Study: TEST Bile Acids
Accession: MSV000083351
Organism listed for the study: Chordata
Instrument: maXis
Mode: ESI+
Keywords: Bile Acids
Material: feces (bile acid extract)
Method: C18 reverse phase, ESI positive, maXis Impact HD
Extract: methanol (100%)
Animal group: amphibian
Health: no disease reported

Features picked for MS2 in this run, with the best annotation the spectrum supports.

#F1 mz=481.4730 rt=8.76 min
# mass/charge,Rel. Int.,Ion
226.217,999,C14H28NO+
282.279,650,C18H36NO+
243.244,145,C14H31N2O+
283.286,103,
225.233,95,C14H29N2+
281.294,88,C18H37N2+
227.215,74,
299.311,57,
254.244,39,
225.045,37,
211.029,33,
123.117,32,
198.190,30,
210.144,28,
281.132,28,
110.083,28,
115.075,26,
328.123,26,
What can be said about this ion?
C30H61N2O2+; most likely C30H60N2O2 as [M+H]+. No structure assigned.
Ranked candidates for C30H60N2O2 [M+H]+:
CCCCCCCCCCCCCCCC(=O)NCCNC(=O)CCCCCCCCCCC (in silico) (0.18)
other (0.82)

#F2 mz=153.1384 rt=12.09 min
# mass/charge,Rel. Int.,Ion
153.139,999,precursor
96.081,105,C6H10N+
111.092,79,C6H11N2+
125.107,67,C7H13N2+
98.082,36,
110.094,22,
124.095,18,
Identity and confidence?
Composition C9H17N2+; not identified further. Likely class: Azepanes.

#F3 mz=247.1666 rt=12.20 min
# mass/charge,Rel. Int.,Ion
124.087,999,C6H10N3+
148.087,377,C8H10N3+
125.090,125,
165.116,95,
107.061,79,C6H7N2+
189.112,59,C10H13N4+
149.091,35,
206.135,31,
189.140,28,
195.002,27,
150.976,21,
What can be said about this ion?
Composition C12H19N6+; not identified further. This ion alone may not settle the call.

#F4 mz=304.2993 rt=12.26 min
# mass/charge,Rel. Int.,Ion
212.237,999,C14H30N+
304.300,913,precursor
302.302,334,
213.241,140,
106.087,37,
210.883,36,
132.084,33,
222.892,30,
231.923,28,
225.886,25,
258.275,25,
149.121,24,
170.864,24,
205.016,24,
300.906,24,
Which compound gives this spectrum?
Composition C21H38N+; not identified further. Likely class: Benzene and substituted derivatives.
